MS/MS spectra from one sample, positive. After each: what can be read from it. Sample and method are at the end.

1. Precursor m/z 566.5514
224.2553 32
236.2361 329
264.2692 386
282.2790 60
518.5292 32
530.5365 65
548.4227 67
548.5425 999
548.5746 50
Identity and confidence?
[M+H]+ of Cer 36:1;O2, C36H71NO3 (rule-based lipid annotation). Retention 448 s.
Peak formulas, by exact mass: 264.2692 = C18H34N+; 282.2790 = C18H36NO+; 548.5425 = C36H70NO2+ (loss of H2O)

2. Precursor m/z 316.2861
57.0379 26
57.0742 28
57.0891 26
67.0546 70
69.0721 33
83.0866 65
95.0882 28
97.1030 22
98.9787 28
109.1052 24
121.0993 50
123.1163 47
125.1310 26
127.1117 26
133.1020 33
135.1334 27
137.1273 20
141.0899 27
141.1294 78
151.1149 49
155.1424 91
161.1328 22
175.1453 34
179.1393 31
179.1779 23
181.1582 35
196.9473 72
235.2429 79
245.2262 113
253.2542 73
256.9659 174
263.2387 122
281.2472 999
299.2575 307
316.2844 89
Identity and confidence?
Ion C18H38NO3+, likely [M+NH4]+ of C18H34O3; structure open. Retention 66 s.
Peak formulas, by exact mass: 67.0546 = C5H7+; 83.0866 = C6H11+; 123.1163 = C9H15+; 155.1424 = C10H19O+; 235.2429 = C17H31+ (loss of CH7NO3); 245.2262 = C18H29+ (loss of H9NO3); 253.2542 = C17H33O+ (loss of CH5NO2); 263.2387 = C18H31O+ (loss of 2 H2O + NH3); 281.2472 = C18H33O2+ (loss of H2O + NH3); 299.2575 = C18H35O3+ (loss of NH3); 316.2844 = precursor
Possible structures for C18H34O3 [M+NH4]+ (probability): 10-Oxooctadecanoic acid, CCCCCCCCC(=O)CCCCCCCCC(=O)O: 0.19; FA 18:1+1O, CCCCCCCCC1OC1CCCCCCCC(=O)O: 0.13; 9-Oxooctadecanoic acid, CCCCCCCCCC(=O)CCCCCCCC(=O)O: 0.10; 8-oxo-octadecanoic acid, CCCCCCCCCCC(=O)CCCCCCC(=O)O: 0.03; 12-Oxooctadecanoic acid, CCCCCCC(=O)CCCCCCCCCCC(=O)O: 0.03; something else: 0.52

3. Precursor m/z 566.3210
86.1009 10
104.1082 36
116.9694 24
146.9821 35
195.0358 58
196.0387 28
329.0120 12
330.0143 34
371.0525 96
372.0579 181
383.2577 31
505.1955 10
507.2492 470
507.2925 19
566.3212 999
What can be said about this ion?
Lipid LPC 20:4 (C28H50NO7P, [M+Na]+); chains and positions are not fixed. This ion alone may not settle the call. Retention 77 s.
Peak formulas, by exact mass: 146.9821 = C2H5NaO4P+; 507.2492 = C25H41NaO7P+ (loss of C3H9N); 566.3212 = precursor

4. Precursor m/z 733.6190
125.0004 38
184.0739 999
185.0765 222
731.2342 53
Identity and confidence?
Level 3: SM 36:0;O2 | C41H85N2O6P | [M+H]+. Retention 362 s.
Peak formulas, by exact mass: 184.0739 = C5H15NO4P+

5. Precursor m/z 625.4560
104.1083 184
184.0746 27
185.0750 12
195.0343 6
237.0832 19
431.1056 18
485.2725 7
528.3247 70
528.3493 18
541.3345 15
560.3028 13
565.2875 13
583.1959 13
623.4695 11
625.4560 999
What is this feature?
Unassigned. Retention 107 s.

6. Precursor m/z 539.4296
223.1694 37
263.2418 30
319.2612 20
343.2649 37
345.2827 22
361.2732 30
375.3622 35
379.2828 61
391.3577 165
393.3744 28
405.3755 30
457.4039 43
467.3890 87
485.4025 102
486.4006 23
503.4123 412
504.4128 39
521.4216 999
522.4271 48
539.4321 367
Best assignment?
Ion C32H59O6+, likely [M+H]+ of C32H58O6; structure open. Retention 105 s.
Peak formulas, by exact mass: 391.3577 = C26H47O2+; 457.4039 = C31H53O2+ (loss of CH6O4); 467.3890 = C32H51O2+ (loss of H8O4); 503.4123 = C32H55O4+ (loss of 2 H2O); 521.4216 = C32H57O5+ (loss of H2O); 539.4321 = precursor
Possible structures for C32H58O6 [M+H]+ (probability): 13,20-dioxodotriacontanedioic acid, O=C(O)CCCCCCCCCCCC(=O)CCCCCCC(=O)CCCCCCCCCCCC(=O)O: 0.11; something else: 0.89

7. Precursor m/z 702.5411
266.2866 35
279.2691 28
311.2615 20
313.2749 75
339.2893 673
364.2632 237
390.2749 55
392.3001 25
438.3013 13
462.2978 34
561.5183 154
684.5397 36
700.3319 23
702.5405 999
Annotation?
Level 3: C39H76NO7P | [M+H]+ | PE O-34:2 or isomer. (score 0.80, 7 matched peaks). Retention 428 s.
Peak formulas, by exact mass: 313.2749 = C19H37O3+; 339.2893 = C21H39O3+; 702.5405 = precursor

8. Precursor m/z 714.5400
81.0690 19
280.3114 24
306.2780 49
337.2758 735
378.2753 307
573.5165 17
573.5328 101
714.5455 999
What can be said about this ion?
Composition C40H77NO7P+; not identified further. Likely class: Glycerophospholipids. Retention 418 s.
Peak formulas, by exact mass: 337.2758 = C21H37O3+; 714.5455 = precursor

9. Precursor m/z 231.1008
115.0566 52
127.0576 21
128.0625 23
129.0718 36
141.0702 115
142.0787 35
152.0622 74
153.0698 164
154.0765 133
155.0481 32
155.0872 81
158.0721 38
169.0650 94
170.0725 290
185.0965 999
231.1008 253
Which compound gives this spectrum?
Ion C14H15O3+, likely [M+H]+ of C14H14O3; structure open. Likely class: Naphthalenes. Retention 25 s.
Peak formulas, by exact mass: 141.0702 = C11H9+ (loss of C3H6O3); 153.0698 = C12H9+ (loss of C2H6O3); 169.0650 = C12H9O+ (loss of C2H6O2); 170.0725 = C12H10O+•; 185.0965 = C13H13O+ (loss of CH2O2); 231.1008 = precursor

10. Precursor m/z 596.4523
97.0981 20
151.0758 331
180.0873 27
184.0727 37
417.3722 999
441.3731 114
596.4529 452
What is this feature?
Ion C34H62NO7+, likely [M+NH4]+ of C34H58O7; structure open. Retention 283 s.
Peak formulas, by exact mass: 151.0758 = C9H11O2+; 417.3722 = C28H49O2+; 596.4529 = precursor
Possible structures for C34H58O7 [M+NH4]+ (probability): Cc1c(OC2OC(CO)C(O)C(O)C2O)cc2c(c1C)OC(C)(CCCC(C)CCCC(C)CCCC(C)C)CC2 (in silico): 0.08; Cc1c(C)c2c(c(C3OC(CO)C(O)C(O)C3O)c1O)CCC(C)(CCCC(C)CCCC(C)CCCC(C)C)O2: 0.05; something else: 0.87

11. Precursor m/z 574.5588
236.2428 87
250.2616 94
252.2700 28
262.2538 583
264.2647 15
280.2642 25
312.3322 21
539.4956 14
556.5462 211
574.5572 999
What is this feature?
Ion C38H72NO2+, likely [M+H-H2O]+ of C38H73NO3; structure open. Retention 455 s.
Peak formulas, by exact mass: 252.2700 = C17H34N+; 262.2538 = C18H32N+; 280.2642 = C18H34NO+; 556.5462 = C38H70NO+ (loss of H2O); 574.5572 = precursor

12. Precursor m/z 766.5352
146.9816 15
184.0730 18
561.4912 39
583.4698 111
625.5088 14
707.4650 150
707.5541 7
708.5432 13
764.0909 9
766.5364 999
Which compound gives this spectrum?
Composition C41H78NNaO8P+; not identified further. Retention 356 s.
Peak formulas, by exact mass: 146.9816 = C2H5NaO4P+; 707.4650 = C38H69NaO8P+ (loss of C3H9N); 766.5364 = precursor

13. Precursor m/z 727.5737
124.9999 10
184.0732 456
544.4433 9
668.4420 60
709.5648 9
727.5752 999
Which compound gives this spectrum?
Lipid: SM 36:3;O2 (C41H79N2O6P, [M+H]+). Retention 326 s.
Peak formulas, by exact mass: 184.0732 = C5H15NO4P+; 727.5752 = precursor

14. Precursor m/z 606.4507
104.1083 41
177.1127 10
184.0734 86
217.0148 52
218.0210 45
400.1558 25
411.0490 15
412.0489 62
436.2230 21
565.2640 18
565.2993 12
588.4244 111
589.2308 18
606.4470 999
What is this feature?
Level 3: LPC 24:1 | C32H64NO7P | [M+H]+. Retention 258 s.
Peak formulas, by exact mass: 184.0734 = C5H15NO4P+; 218.0210 = C7H9NO5P+; 606.4470 = precursor

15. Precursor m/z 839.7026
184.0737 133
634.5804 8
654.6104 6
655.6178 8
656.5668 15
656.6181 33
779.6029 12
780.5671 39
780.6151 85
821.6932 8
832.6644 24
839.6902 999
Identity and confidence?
Fragments are those of a sphingomyelin. Mass fits SM 44:3;O2, C49H95N2O6P, as [M+H]+. Retention 472 s.
Peak formulas, by exact mass: 184.0737 = C5H15NO4P+; 821.6932 = C49H94N2O5P+ (loss of H2O)

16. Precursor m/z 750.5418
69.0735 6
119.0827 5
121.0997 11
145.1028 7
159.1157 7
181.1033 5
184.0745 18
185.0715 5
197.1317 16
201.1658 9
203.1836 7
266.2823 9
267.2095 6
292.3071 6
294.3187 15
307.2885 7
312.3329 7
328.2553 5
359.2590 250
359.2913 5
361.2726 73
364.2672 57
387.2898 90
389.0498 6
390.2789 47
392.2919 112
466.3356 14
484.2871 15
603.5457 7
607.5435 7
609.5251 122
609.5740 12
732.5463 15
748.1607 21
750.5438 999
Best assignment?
Composition C43H77NO7P+; not identified further. Retention 419 s.
Peak formulas, by exact mass: 184.0745 = C5H15NO4P+; 359.2590 = C23H35O3+; 387.2898 = C25H39O3+; 392.2919 = C20H43NO4P+; 609.5251 = C41H69O3+; 750.5438 = precursor

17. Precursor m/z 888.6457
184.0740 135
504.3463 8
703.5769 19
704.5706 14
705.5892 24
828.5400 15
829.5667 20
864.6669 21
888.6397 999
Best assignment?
phosphatidylcholine; PC 44:7; C52H90NO8P; [M+H]+. Retention 442 s.
Peak formulas, by exact mass: 184.0740 = C5H15NO4P+; 504.3463 = C26H51NO6P+; 888.6397 = precursor

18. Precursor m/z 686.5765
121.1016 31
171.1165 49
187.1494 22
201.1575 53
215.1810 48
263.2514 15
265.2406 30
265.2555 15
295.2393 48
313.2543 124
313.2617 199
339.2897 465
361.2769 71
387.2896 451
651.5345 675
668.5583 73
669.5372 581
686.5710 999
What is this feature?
Composition C43H76NO5+; not identified further. Retention 464 s.
Peak formulas, by exact mass: 121.1016 = C9H13+; 171.1165 = C13H15+; 313.2543 = C22H33O+; 339.2897 = C21H39O3+; 361.2769 = C26H35N+•; 387.2896 = C25H39O3+; 651.5345 = C43H71O4+ (loss of H2O + NH3); 686.5710 = precursor

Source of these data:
Sample origin: Homo sapiens
Method: QTOF positive mode
Material: plasma
Project: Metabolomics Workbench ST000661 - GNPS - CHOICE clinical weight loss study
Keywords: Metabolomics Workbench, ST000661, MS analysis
